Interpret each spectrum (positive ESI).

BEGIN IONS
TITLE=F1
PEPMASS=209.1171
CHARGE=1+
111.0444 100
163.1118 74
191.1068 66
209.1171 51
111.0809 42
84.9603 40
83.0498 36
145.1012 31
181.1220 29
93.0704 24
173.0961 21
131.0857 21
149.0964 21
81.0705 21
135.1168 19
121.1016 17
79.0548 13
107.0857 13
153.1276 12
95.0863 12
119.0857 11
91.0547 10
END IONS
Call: The ion is C12H17O3+. RT 4.0 min.
Peak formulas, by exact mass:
- m/z 209.1171 precursor
- m/z 191.1068 C12H15O2+
- m/z 181.1220 C11H17O2+
- m/z 173.0961 C12H13O+
- m/z 163.1118 C11H15O+
- m/z 153.1276 C10H17O+
- m/z 149.0964 C10H13O+
- m/z 145.1012 C11H13+
- m/z 131.0857 C10H11+
- m/z 119.0857 C9H11+
- m/z 111.0809 C7H11O+
- m/z 111.0444 C6H7O2+
- m/z 107.0857 C8H11+
- m/z 95.0863 C7H11+
- m/z 93.0704 C7H9+
- m/z 91.0547 C7H7+
- m/z 83.0498 C5H7O+
- m/z 81.0705 C6H9+
- m/z 79.0548 C6H7+

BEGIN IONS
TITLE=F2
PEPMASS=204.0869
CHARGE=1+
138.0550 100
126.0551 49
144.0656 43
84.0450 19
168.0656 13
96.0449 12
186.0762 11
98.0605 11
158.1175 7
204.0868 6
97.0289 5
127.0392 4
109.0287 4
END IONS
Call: Neutral formula C8H15NO6 ([M+H-H2O]+); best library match N-acetylglucosamine, SMILES CC(=O)NC1C(O)OC(CO)C(O)C1O. Ambiguous: N-Acetyl-D-Mannosamine (CC(=O)NC(C=O)C(O)C(O)C(O)CO) fits too. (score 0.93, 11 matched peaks). RT 0.4 min.
Peak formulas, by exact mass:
- m/z 204.0868 precursor
- m/z 186.0762 C8H12NO4+
- m/z 168.0656 C8H10NO3+
- m/z 144.0656 C6H10NO3+
- m/z 138.0550 C7H8NO2+
- m/z 127.0392 C6H7O3+
- m/z 126.0551 C6H8NO2+
- m/z 109.0287 C6H5O2+
- m/z 98.0605 C5H8NO+
- m/z 97.0289 C5H5O2+
- m/z 96.0449 C5H6NO+
- m/z 84.0450 C4H6NO+

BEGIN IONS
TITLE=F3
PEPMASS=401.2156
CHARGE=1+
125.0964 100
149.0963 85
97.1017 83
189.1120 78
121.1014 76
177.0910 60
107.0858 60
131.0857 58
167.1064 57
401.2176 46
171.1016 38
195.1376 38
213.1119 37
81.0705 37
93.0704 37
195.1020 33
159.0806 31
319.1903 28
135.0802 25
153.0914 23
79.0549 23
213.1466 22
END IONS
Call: C20H33O8+; most likely C20H32O8 as [M+H]+. No structure assigned. RT 4.7 min.
Peak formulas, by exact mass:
- m/z 401.2176 precursor
- m/z 319.1903 C19H27O4+
- m/z 213.1119 C11H17O4+
- m/z 195.1376 C12H19O2+
- m/z 195.1020 C11H15O3+
- m/z 189.1120 C9H17O4+
- m/z 177.0910 C11H13O2+
- m/z 171.1016 C9H15O3+
- m/z 167.1064 C10H15O2+
- m/z 159.0806 C11H11O+
- m/z 153.0914 C9H13O2+
- m/z 149.0963 C10H13O+
- m/z 135.0802 C9H11O+
- m/z 131.0857 C10H11+
- m/z 125.0964 C8H13O+
- m/z 107.0858 C8H11+
- m/z 97.1017 C7H13+
- m/z 93.0704 C7H9+
- m/z 81.0705 C6H9+
- m/z 79.0549 C6H7+

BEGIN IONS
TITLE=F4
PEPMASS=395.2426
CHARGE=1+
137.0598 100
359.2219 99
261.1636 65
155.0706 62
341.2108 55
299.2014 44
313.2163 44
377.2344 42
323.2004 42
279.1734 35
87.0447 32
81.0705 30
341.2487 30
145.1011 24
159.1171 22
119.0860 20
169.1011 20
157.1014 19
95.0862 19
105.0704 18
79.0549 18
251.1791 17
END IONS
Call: The ion is C22H35O6+. RT 4.7 min.
Peak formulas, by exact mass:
- m/z 359.2219 C22H31O4+
- m/z 323.2004 C22H27O2+
- m/z 313.2163 C21H29O2+
- m/z 299.2014 C20H27O2+
- m/z 261.1636 C20H21+
- m/z 251.1791 C19H23+
- m/z 169.1011 C13H13+
- m/z 159.1171 C12H15+
- m/z 157.1014 C12H13+
- m/z 155.0706 C8H11O3+
- m/z 145.1011 C11H13+
- m/z 137.0598 C8H9O2+
- m/z 119.0860 C9H11+
- m/z 105.0704 C8H9+
- m/z 95.0862 C7H11+
- m/z 87.0447 C4H7O2+
- m/z 81.0705 C6H9+
- m/z 79.0549 C6H7+

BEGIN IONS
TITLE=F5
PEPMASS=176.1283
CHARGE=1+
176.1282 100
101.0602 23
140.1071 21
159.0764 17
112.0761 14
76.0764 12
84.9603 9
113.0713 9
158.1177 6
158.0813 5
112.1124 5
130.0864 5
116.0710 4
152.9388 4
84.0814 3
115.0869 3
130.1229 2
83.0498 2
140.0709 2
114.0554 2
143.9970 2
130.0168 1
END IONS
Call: C8H18NO3+; most likely C8H17NO3 as [M+H]+. No structure assigned. RT 0.4 min.
Peak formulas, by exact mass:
- m/z 176.1282 precursor
- m/z 158.1177 C8H16NO2+
- m/z 140.1071 C8H14NO+
- m/z 130.1229 C7H16NO+
- m/z 130.0864 C6H12NO2+
- m/z 116.0710 C5H10NO2+
- m/z 114.0554 C5H8NO2+
- m/z 112.1124 C7H14N+
- m/z 112.0761 C6H10NO+
- m/z 101.0602 C5H9O2+
- m/z 84.0814 C5H10N+
- m/z 83.0498 C5H7O+
- m/z 76.0764 C3H10NO+
Possible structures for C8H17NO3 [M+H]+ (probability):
- 5-(3-hydroxypropylamino)pentanoic acid, O=C(O)CCCCNCCCO: 0.15
- other: 0.85

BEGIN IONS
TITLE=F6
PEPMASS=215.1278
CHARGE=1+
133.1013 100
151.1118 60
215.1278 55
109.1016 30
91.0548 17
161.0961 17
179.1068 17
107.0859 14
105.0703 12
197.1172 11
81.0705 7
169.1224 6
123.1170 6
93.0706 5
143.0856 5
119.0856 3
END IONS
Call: Tentative: 2-Undecenedioic acid (C11H18O4, [M+H]+), O=C(O)C=CCCCCCCCC(=O)O, or a close isomer. In shorthand, FA 11:2;O2. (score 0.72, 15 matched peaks). RT 3.7 min.
Peak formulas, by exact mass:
- m/z 215.1278 precursor
- m/z 151.1118 C10H15O+
- m/z 123.1170 C9H15+
- m/z 109.1016 C8H13+
- m/z 107.0859 C8H11+
- m/z 105.0703 C8H9+
- m/z 93.0706 C7H9+
- m/z 91.0548 C7H7+
- m/z 81.0705 C6H9+

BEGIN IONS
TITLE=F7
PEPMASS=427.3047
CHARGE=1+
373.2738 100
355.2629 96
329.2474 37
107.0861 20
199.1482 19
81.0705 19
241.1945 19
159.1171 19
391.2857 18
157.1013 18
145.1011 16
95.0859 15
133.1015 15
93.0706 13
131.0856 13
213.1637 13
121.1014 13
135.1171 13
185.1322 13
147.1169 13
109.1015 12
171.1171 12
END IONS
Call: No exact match. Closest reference: Muricholic acid, CC(CCC(=O)O)C1CCC2C3C(O)C(O)C4CC(O)CCC4(C)C3CCC12C ([M+H]+ 409.2949), shifted by +18.0106 (+H2O). (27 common, 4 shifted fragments) Ion formula C24H43O6+. Treat the relationship as a lead only. RT 4.6 min.
Peak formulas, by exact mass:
- m/z 391.2857 C24H39O4+
- m/z 373.2738 C24H37O3+
- m/z 213.1637 C16H21+
- m/z 199.1482 C15H19+
- m/z 185.1322 C14H17+
- m/z 159.1171 C12H15+
- m/z 157.1013 C12H13+
- m/z 145.1011 C11H13+
- m/z 131.0856 C10H11+
- m/z 109.1015 C8H13+
- m/z 107.0861 C8H11+
- m/z 95.0859 C7H11+
- m/z 93.0706 C7H9+
- m/z 81.0705 C6H9+

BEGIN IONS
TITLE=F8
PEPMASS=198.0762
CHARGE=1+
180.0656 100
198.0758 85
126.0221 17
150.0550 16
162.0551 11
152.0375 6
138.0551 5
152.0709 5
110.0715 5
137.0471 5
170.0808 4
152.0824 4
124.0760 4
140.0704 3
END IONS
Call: The ion is C9H12NO4+. RT 0.4 min.
Peak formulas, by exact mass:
- m/z 198.0758 precursor
- m/z 180.0656 C9H10NO3+
- m/z 170.0808 C8H12NO3+
- m/z 162.0551 C9H8NO2+
- m/z 152.0709 C8H10NO2+
- m/z 150.0550 C8H8NO2+
- m/z 138.0551 C7H8NO2+

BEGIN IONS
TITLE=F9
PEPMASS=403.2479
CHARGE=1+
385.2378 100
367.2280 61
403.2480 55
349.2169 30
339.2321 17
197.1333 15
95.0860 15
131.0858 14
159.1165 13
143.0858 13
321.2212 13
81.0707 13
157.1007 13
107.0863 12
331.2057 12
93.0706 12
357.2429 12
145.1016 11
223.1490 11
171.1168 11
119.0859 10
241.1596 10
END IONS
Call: The ion is C24H35O5+. RT 4.1 min.
Peak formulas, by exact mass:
- m/z 403.2480 precursor
- m/z 385.2378 C24H33O4+
- m/z 367.2280 C24H31O3+
- m/z 357.2429 C23H33O3+
- m/z 349.2169 C24H29O2+
- m/z 339.2321 C23H31O2+
- m/z 331.2057 C24H27O+
- m/z 321.2212 C23H29O+
- m/z 241.1596 C17H21O+
- m/z 223.1490 C17H19+
- m/z 197.1333 C15H17+
- m/z 171.1168 C13H15+
- m/z 159.1165 C12H15+
- m/z 157.1007 C12H13+
- m/z 145.1016 C11H13+
- m/z 143.0858 C11H11+
- m/z 131.0858 C10H11+
- m/z 119.0859 C9H11+
- m/z 107.0863 C8H11+
- m/z 95.0860 C7H11+
- m/z 93.0706 C7H9+
- m/z 81.0707 C6H9+

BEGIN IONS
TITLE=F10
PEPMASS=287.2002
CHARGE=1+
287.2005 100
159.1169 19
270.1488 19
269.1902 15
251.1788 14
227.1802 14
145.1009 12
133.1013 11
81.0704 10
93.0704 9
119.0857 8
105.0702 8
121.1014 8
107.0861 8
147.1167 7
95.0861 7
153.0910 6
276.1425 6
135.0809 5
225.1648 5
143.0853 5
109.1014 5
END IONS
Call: The ion is C19H27O2+. RT 4.2 min.
Peak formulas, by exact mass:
- m/z 287.2005 precursor
- m/z 269.1902 C19H25O+
- m/z 227.1802 C17H23+
- m/z 225.1648 C17H21+
- m/z 159.1169 C12H15+
- m/z 153.0910 C9H13O2+
- m/z 145.1009 C11H13+
- m/z 143.0853 C11H11+
- m/z 135.0809 C9H11O+
- m/z 119.0857 C9H11+
- m/z 109.1014 C8H13+
- m/z 107.0861 C8H11+
- m/z 105.0702 C8H9+
- m/z 95.0861 C7H11+
- m/z 93.0704 C7H9+
- m/z 81.0704 C6H9+
Possible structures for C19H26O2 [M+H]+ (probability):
- CC12CCC3C(CC=C4CCCCC43C)C1CC(=O)C2=O: 0.06
- CC12CCC3C(CC=C4CCCC(=O)C43C)C1CCC2=O: 0.04
- other: 0.90

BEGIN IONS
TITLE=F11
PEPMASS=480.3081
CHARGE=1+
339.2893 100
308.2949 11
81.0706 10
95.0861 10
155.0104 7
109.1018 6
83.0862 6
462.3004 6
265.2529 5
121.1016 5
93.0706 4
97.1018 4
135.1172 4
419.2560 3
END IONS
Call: lysophosphatidylethanolamine; LPE 18:1; C23H46NO7P; [M+H]+. RT 6.1 min.
Peak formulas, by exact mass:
- m/z 339.2893 C21H39O3+
- m/z 308.2949 C20H38NO+
- m/z 265.2529 C18H33O+
- m/z 155.0104 C3H8O5P+
- m/z 109.1018 C8H13+
- m/z 95.0861 C7H11+
- m/z 83.0862 C6H11+
- m/z 81.0706 C6H9+

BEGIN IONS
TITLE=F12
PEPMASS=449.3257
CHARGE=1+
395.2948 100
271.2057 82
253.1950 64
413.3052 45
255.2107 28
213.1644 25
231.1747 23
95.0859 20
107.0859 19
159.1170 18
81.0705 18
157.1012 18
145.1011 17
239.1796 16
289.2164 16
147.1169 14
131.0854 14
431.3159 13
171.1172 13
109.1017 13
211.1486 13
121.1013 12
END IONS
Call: Level 3: related to the [M+H-H2O]+ ion of 2b-Hydroxycholate, CC(CCC(=O)O)C1CCC2C3C(O)CC4CC(O)C(O)CC4(C)C3CC(O)C12C, with +C3H6 (+42.0470 Da). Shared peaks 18, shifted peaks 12. That gives C27H45O5+. The scaffold is a hypothesis. RT 4.4 min.
Peak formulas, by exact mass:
- m/z 413.3052 C27H41O3+
- m/z 395.2948 C27H39O2+
- m/z 289.2164 C19H29O2+
- m/z 271.2057 C19H27O+
- m/z 255.2107 C19H27+
- m/z 239.1796 C18H23+
- m/z 213.1644 C16H21+
- m/z 211.1486 C16H19+
- m/z 171.1172 C13H15+
- m/z 159.1170 C12H15+
- m/z 157.1012 C12H13+
- m/z 145.1011 C11H13+
- m/z 131.0854 C10H11+
- m/z 107.0859 C8H11+
- m/z 95.0859 C7H11+

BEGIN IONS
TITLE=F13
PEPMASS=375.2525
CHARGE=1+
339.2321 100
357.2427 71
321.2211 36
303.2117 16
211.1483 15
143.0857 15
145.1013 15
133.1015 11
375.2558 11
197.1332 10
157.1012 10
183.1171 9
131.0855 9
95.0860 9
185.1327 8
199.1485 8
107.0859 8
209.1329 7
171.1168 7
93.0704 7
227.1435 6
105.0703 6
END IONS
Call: Level 3: C23H34O4 | [M+H]+ | Digitoxigenin or isomer | CC12CCC(O)CC1CCC1C2CCC2(C)C(C3=CC(=O)OC3)CCC12O. RT 4.1 min.
Peak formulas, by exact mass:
- m/z 375.2558 precursor
- m/z 357.2427 C23H33O3+
- m/z 339.2321 C23H31O2+
- m/z 321.2211 C23H29O+
- m/z 227.1435 C16H19O+
- m/z 199.1485 C15H19+
- m/z 197.1332 C15H17+
- m/z 185.1327 C14H17+
- m/z 183.1171 C14H15+
- m/z 171.1168 C13H15+
- m/z 157.1012 C12H13+
- m/z 145.1013 C11H13+
- m/z 143.0857 C11H11+
- m/z 131.0855 C10H11+
- m/z 107.0859 C8H11+
- m/z 105.0703 C8H9+
- m/z 95.0860 C7H11+
- m/z 93.0704 C7H9+

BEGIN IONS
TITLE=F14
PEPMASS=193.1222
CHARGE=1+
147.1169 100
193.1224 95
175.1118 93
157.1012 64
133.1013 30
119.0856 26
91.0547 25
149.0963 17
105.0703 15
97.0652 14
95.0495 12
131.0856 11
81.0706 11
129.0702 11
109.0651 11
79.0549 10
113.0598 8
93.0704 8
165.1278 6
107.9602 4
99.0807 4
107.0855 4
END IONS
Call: The ion is C12H17O2+. RT 3.9 min.
Peak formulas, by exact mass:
- m/z 193.1224 precursor
- m/z 175.1118 C12H15O+
- m/z 165.1278 C11H17O+
- m/z 157.1012 C12H13+
- m/z 149.0963 C10H13O+
- m/z 131.0856 C10H11+
- m/z 129.0702 C10H9+
- m/z 119.0856 C9H11+
- m/z 113.0598 C6H9O2+
- m/z 109.0651 C7H9O+
- m/z 105.0703 C8H9+
- m/z 97.0652 C6H9O+
- m/z 95.0495 C6H7O+
- m/z 93.0704 C7H9+
- m/z 91.0547 C7H7+
- m/z 81.0706 C6H9+
- m/z 79.0549 C6H7+

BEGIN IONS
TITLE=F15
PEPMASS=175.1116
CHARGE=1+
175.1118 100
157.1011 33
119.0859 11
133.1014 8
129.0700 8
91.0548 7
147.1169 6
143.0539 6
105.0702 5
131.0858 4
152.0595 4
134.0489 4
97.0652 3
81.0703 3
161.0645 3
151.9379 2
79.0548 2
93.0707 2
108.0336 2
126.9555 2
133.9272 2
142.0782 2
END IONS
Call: The ion is C12H15O+. Possibly formed in the source. RT 3.9 min.
Peak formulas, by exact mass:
- m/z 175.1118 precursor
- m/z 157.1011 C12H13+
- m/z 131.0858 C10H11+
- m/z 129.0700 C10H9+
- m/z 119.0859 C9H11+
- m/z 105.0702 C8H9+
- m/z 97.0652 C6H9O+
- m/z 93.0707 C7H9+
- m/z 91.0548 C7H7+
- m/z 81.0703 C6H9+
- m/z 79.0548 C6H7+

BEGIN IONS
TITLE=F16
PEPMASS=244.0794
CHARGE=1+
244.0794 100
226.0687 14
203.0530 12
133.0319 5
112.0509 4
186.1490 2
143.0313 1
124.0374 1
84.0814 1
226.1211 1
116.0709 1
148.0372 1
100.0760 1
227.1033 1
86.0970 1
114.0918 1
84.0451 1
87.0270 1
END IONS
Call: C8H15NNaO6+; most likely C8H15NO6 as [M+Na]+. No structure assigned. Likely class: Organooxygen compounds. RT 0.3 min.
Peak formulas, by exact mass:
- m/z 244.0794 precursor
- m/z 226.0687 C8H13NNaO5+
- m/z 203.0530 C6H12NaO6+
- m/z 143.0313 C4H8NaO4+
- m/z 124.0374 C4H7NNaO2+
- m/z 116.0709 C5H10NO2+
- m/z 100.0760 C5H10NO+
- m/z 86.0970 C5H12N+
- m/z 84.0814 C5H10N+
Possible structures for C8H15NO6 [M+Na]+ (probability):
- N-Acetyl-D-Mannosamine, CC(=O)NC(C=O)C(O)C(O)C(O)CO: 0.23
- N-acetylglucosamine, CC(=O)NC1C(O)OC(CO)C(O)C1O: 0.05
- other: 0.72

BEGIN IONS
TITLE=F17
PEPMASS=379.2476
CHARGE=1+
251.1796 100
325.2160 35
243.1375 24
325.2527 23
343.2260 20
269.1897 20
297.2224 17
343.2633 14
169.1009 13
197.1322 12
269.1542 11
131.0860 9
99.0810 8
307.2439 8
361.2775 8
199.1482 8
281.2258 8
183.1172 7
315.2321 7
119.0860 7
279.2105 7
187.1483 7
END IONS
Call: The ion is C22H35O5+. Likely class: Steroids and steroid derivatives. RT 4.6 min.
Peak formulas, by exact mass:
- m/z 325.2160 C22H29O2+
- m/z 315.2321 C21H31O2+
- m/z 297.2224 C21H29O+
- m/z 279.2105 C21H27+
- m/z 269.1897 C19H25O+
- m/z 251.1796 C19H23+
- m/z 199.1482 C15H19+
- m/z 197.1322 C15H17+
- m/z 187.1483 C14H19+
- m/z 183.1172 C14H15+
- m/z 169.1009 C13H13+
- m/z 131.0860 C10H11+
- m/z 119.0860 C9H11+
- m/z 99.0810 C6H11O+

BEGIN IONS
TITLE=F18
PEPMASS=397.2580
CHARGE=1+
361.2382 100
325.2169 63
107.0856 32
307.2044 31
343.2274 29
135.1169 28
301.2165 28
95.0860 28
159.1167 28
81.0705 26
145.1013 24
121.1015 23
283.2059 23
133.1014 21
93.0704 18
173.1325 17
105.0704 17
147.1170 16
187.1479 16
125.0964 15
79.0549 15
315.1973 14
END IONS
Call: The ion is C22H37O6+. RT 4.9 min.
Peak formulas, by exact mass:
- m/z 361.2382 C22H33O4+
- m/z 343.2274 C22H31O3+
- m/z 325.2169 C22H29O2+
- m/z 301.2165 C20H29O2+
- m/z 283.2059 C20H27O+
- m/z 187.1479 C14H19+
- m/z 173.1325 C13H17+
- m/z 159.1167 C12H15+
- m/z 145.1013 C11H13+
- m/z 125.0964 C8H13O+
- m/z 107.0856 C8H11+
- m/z 105.0704 C8H9+
- m/z 95.0860 C7H11+
- m/z 93.0704 C7H9+
- m/z 81.0705 C6H9+
- m/z 79.0549 C6H7+

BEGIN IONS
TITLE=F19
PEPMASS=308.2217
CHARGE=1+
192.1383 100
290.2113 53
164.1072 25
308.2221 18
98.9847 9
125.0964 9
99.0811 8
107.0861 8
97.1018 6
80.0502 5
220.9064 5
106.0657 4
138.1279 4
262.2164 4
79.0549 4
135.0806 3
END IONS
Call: C18H30NO3+; most likely C18H29NO3 as [M+H]+. No structure assigned. RT 6.0 min.
Peak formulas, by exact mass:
- m/z 308.2221 precursor
- m/z 290.2113 C18H28NO2+
- m/z 192.1383 C12H18NO+
- m/z 164.1072 C10H14NO+
- m/z 125.0964 C8H13O+
- m/z 107.0861 C8H11+
- m/z 106.0657 C7H8N+
- m/z 99.0811 C6H11O+
- m/z 97.1018 C7H13+
- m/z 80.0502 C5H6N+
Possible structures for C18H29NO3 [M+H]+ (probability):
- CCCCCc1ccc(C(=O)CCCCCCCC(=O)O)[nH]1 (in silico): 0.18
- other: 0.82

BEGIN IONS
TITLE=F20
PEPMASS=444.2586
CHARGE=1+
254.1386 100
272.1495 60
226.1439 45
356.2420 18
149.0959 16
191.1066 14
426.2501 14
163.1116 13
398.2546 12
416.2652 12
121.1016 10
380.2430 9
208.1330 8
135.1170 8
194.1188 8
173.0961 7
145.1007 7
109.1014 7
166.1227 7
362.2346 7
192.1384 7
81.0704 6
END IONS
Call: C22H38NO8+; most likely C22H37NO8 as [M+H]+. No structure assigned. RT 4.9 min.
Peak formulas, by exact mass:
- m/z 426.2501 C22H36NO7+
- m/z 416.2652 C21H38NO7+
- m/z 398.2546 C21H36NO6+
- m/z 380.2430 C21H34NO5+
- m/z 272.1495 C13H22NO5+
- m/z 254.1386 C13H20NO4+
- m/z 226.1439 C12H20NO3+
- m/z 208.1330 C12H18NO2+
- m/z 194.1188 C11H16NO2+
- m/z 192.1384 C12H18NO+
- m/z 191.1066 C12H15O2+
- m/z 173.0961 C12H13O+
- m/z 166.1227 C10H16NO+
- m/z 163.1116 C11H15O+
- m/z 149.0959 C10H13O+
- m/z 145.1007 C11H13+
- m/z 109.1014 C8H13+
- m/z 81.0704 C6H9+

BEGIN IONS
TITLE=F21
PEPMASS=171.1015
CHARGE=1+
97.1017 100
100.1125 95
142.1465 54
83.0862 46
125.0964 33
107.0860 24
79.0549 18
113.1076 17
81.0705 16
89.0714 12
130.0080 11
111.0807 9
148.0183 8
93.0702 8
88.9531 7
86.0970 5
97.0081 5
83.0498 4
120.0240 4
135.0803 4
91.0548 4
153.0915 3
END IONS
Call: The ion is C9H15O3+. RT 3.7 min.
Peak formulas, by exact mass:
- m/z 135.0803 C9H11O+
- m/z 125.0964 C8H13O+
- m/z 111.0807 C7H11O+
- m/z 107.0860 C8H11+
- m/z 97.1017 C7H13+
- m/z 93.0702 C7H9+
- m/z 83.0862 C6H11+
- m/z 83.0498 C5H7O+
- m/z 81.0705 C6H9+
- m/z 79.0549 C6H7+
Possible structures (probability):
- Azelaic acid, O=C(O)CCCCCCCC(=O)O as [M+H-H2O]+: 0.21
- oxecane-2,10-dione, O=C1CCCCCCCC(=O)O1 as [M+H]+: 0.06
- other: 0.73

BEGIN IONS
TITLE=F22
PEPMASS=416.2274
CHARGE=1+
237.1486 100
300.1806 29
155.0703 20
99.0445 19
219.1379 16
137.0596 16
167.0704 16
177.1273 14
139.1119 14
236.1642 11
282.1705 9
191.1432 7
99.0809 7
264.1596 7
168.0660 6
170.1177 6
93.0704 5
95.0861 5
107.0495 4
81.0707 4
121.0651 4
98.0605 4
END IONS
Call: Tentative composition C20H34NO8+. RT 4.4 min.
Peak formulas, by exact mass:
- m/z 300.1806 C15H26NO5+
- m/z 282.1705 C15H24NO4+
- m/z 264.1596 C15H22NO3+
- m/z 237.1486 C14H21O3+
- m/z 236.1642 C14H22NO2+
- m/z 219.1379 C14H19O2+
- m/z 191.1432 C13H19O+
- m/z 177.1273 C12H17O+
- m/z 170.1177 C9H16NO2+
- m/z 168.0660 C8H10NO3+
- m/z 167.0704 C9H11O3+
- m/z 155.0703 C8H11O3+
- m/z 139.1119 C9H15O+
- m/z 137.0596 C8H9O2+
- m/z 107.0495 C7H7O+
- m/z 99.0809 C6H11O+
- m/z 99.0445 C5H7O2+
- m/z 95.0861 C7H11+
- m/z 93.0704 C7H9+

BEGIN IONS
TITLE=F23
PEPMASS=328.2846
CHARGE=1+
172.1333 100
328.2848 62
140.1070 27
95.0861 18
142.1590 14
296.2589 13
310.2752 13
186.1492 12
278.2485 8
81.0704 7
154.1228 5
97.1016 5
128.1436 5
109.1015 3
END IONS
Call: The ion is C19H38NO3+. RT 4.9 min.
Peak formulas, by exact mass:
- m/z 328.2848 precursor
- m/z 310.2752 C19H36NO2+
- m/z 296.2589 C18H34NO2+
- m/z 278.2485 C18H32NO+
- m/z 186.1492 C10H20NO2+
- m/z 172.1333 C9H18NO2+
- m/z 154.1228 C9H16NO+
- m/z 142.1590 C9H20N+
- m/z 140.1070 C8H14NO+
- m/z 128.1436 C8H18N+
- m/z 97.1016 C7H13+
- m/z 95.0861 C7H11+
- m/z 81.0704 C6H9+

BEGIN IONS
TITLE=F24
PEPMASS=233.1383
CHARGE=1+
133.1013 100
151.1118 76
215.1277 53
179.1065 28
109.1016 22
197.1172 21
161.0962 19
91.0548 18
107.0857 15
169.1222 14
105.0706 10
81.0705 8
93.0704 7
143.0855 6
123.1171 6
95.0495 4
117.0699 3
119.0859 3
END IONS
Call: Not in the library, but it fragments like Hydroxysebacic acid (O=C(O)CCCCCCC(O)CC(=O)O) offset by +14.0157 = +CH2. 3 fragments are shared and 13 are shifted. Ion C11H21O5+, neutral C11H20O5. Suggests one more CH2 (methylated form or homolog). The formula is firmer than the structure. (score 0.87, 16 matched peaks). RT 3.7 min.
Peak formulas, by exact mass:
- m/z 215.1277 C11H19O4+
- m/z 197.1172 C11H17O3+
- m/z 179.1065 C11H15O2+
- m/z 169.1222 C10H17O2+
- m/z 161.0962 C11H13O+
- m/z 151.1118 C10H15O+
- m/z 123.1171 C9H15+
- m/z 119.0859 C9H11+
- m/z 109.1016 C8H13+
- m/z 107.0857 C8H11+
- m/z 105.0706 C8H9+
- m/z 95.0495 C6H7O+
- m/z 93.0704 C7H9+
- m/z 91.0548 C7H7+
- m/z 81.0705 C6H9+

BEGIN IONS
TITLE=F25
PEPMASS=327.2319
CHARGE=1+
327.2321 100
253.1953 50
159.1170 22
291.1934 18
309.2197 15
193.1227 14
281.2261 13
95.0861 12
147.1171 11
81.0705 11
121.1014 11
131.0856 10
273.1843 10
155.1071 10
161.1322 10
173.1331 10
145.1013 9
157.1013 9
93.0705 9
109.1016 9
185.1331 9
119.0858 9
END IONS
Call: The ion is C22H31O2+. RT 4.5 min.
Peak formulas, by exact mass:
- m/z 327.2321 precursor
- m/z 281.2261 C21H29+
- m/z 253.1953 C19H25+
- m/z 193.1227 C12H17O2+
- m/z 185.1331 C14H17+
- m/z 173.1331 C13H17+
- m/z 161.1322 C12H17+
- m/z 159.1170 C12H15+
- m/z 157.1013 C12H13+
- m/z 155.1071 C9H15O2+
- m/z 145.1013 C11H13+
- m/z 131.0856 C10H11+
- m/z 119.0858 C9H11+
- m/z 109.1016 C8H13+
- m/z 95.0861 C7H11+
- m/z 93.0705 C7H9+
- m/z 81.0705 C6H9+

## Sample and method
Species: Mus musculus
Mass spectrometer: Q Exactive
Study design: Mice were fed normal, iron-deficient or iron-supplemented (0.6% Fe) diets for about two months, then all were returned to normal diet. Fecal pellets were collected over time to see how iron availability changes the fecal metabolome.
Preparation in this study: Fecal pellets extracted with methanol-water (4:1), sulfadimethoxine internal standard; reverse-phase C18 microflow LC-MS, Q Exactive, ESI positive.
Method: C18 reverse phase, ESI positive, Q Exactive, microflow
Health: healthy
Material: feces
Time: day 47
Treatment: iron-supplemented diet (0.6% Fe)
Extract: methanol-water (4:1)
Project: 09182020 Mouse diet study microflow
